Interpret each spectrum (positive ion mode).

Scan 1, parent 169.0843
169.0838   14
151.0371   11
141.1368   7
127.0737   10 [C7H11O2+ (loss of C2H2O)]
123.0789   45 [C8H11O+ (loss of CH2O2)]
111.0427   24 [C6H7O2+ (loss of C3H6O)]
109.0636   100 [C7H9O+ (loss of C2H4O2)]
99.0678   5
95.0842   9 [C7H11+ (loss of C2H2O3)]
81.9001   5
81.0690   60 [C6H9+ (loss of C3H4O3)]
79.0533   9 [C6H7+ (loss of C3H6O3)]
67.0536   4 [C5H7+]
55.0535   5 [C4H7+]
51.9606   4
Call: Likely formula C9H12O3 ([M+H]+, ion C9H13O3+). Confidence 0.94. RT 4.7 min.
Structure candidates for C9H12O3 [M+H]+, most likely first: 3-methyl-2-(3-oxobutyl)-2H-furan-5-one, CC(=O)CCC1OC(=O)C=C1C (40%); 3,5-dimethyl-5-(2-oxopropyl)furan-2-one, CC(=O)CC1(C)C=C(C)C(=O)O1 (10%); CC(=O)CCC1=C(C)COC1=O (in silico) (5%); not listed (45%)

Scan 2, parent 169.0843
169.0838   11
151.0737   4 [C9H11O2+ (loss of H2O)]
141.0899   4 [C8H13O2+ (loss of CO)]
127.0738   12 [C7H11O2+ (loss of C2H2O)]
123.1153   4
123.0791   40 [C8H11O+ (loss of CH2O2)]
123.0428   4 [C7H7O2+ (loss of C2H6O)]
111.0427   30 [C6H7O2+ (loss of C3H6O)]
109.1004   4
109.0636   100 [C7H9O+ (loss of C2H4O2)]
95.0846   6 [C7H11+ (loss of C2H2O3)]
81.0689   58 [C6H9+ (loss of C3H4O3)]
79.0532   13 [C6H7+ (loss of C3H6O3)]
69.0327   7 [C4H5O+]
67.0535   5 [C5H7+]
60.9066   3
Call: Likely formula C9H12O3 ([M+H]+, ion C9H13O3+). Confidence 0.95. RT 4.7 min.
Structure candidates for C9H12O3 [M+H]+, most likely first: 3-methyl-2-(3-oxobutyl)-2H-furan-5-one, CC(=O)CCC1OC(=O)C=C1C (40%); 3,5-dimethyl-5-(2-oxopropyl)furan-2-one, CC(=O)CC1(C)C=C(C)C(=O)O1 (10%); CC(=O)CCC1=C(C)COC1=O (in silico) (5%); not listed (45%)

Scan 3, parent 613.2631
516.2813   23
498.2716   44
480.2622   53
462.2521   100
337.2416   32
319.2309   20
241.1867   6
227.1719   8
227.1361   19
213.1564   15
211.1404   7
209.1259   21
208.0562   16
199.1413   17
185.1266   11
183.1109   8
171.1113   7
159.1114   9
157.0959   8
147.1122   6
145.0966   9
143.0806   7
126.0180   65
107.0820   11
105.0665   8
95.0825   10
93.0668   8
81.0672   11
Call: No annotation. RT 4.8 min.

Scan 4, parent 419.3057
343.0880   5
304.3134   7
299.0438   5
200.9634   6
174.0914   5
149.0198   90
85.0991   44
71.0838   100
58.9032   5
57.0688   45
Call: Not annotated. RT 5.1 min.

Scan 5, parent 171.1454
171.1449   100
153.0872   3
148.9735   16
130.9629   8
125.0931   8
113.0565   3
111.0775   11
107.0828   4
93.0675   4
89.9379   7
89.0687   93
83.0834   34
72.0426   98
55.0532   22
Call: No annotation. RT 5.1 min.

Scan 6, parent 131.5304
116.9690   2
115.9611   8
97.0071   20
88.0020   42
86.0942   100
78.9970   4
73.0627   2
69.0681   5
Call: No confident match or formula. RT 5.2 min.

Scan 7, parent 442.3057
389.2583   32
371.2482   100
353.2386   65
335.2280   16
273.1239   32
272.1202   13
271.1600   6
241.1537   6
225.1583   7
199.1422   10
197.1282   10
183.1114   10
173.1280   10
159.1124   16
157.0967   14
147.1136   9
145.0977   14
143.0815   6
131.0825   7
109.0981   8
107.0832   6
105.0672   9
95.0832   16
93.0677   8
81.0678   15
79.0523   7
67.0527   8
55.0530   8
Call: Not annotated. RT 5.2 min.

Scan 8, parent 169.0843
169.0843   9 [precursor]
151.0743   6 [C9H11O2+ (loss of H2O)]
151.0374   5
141.1376   5
141.0527   4
127.0742   7 [C7H11O2+ (loss of C2H2O)]
123.0792   36 [C8H11O+ (loss of CH2O2)]
111.0427   24 [C6H7O2+ (loss of C3H6O)]
109.1000   4
109.0636   100 [C7H9O+ (loss of C2H4O2)]
99.0792   4
95.0846   7
81.0690   63 [C6H9+ (loss of C3H4O3)]
79.0533   13 [C6H7+ (loss of C3H6O3)]
69.0327   6
67.0535   6 [C5H7+]
54.0032   3
53.0382   4 [C4H5+]
Call: Level 3: related to the [M+H-H2O]+ ion of Vanylglycol, COc1cc(C(O)CO)ccc1O, with +H2 (+2.0157 Da). That gives C9H13O3+. Treat the relationship as a lead only. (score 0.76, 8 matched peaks). RT 4.8 min.

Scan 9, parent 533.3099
498.2728   22 [C26H44NO4S2+ (loss of H2O + NH3)]
480.2628   98 [C26H42NO3S2+ (loss of 2 H2O + NH3)]
479.2487   7
462.2518   53 [C26H40NO2S2+ (loss of H9NO3)]
355.2516   7 [C21H39S2+]
337.2411   17 [C17H37O4S+]
319.2319   10 [C17H35O3S+]
227.1357   7
223.1411   6
209.1253   8
199.1416   13
185.1267   8 [C9H17N2O2+]
161.1276   8 [C7H17N2O2+]
159.1118   14 [C7H15N2O2+]
157.0963   8 [C7H13N2O2+]
147.1119   10 [C6H15N2O2+]
145.0967   10 [C6H13N2O2+]
135.1127   8 [C5H15N2O2+]
131.0811   7 [C5H11N2O2+]
126.0181   100 [C5H4NO3+]
121.0975   7 [C4H13N2O2+]
119.0817   11 [C4H11N2O2+]
105.0667   10 [C3H9N2O2+]
95.0826   9
93.0670   7 [C2H9N2O2+]
81.0674   12
79.0518   7
55.0527   8 [C4H7+]
Call: Best formula C26H45NO5S2 as [M+NH4]+; not identified further. RT 5.3 min.

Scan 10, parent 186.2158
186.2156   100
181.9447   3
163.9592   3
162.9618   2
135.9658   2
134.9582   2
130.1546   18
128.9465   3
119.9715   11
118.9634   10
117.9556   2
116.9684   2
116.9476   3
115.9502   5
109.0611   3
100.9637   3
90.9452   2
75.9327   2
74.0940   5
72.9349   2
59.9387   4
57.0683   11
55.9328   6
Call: Not annotated. RT 4.9 min.

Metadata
Organism or sample type: Mus musculus
Mass spectrometer: Q Exactive
Title: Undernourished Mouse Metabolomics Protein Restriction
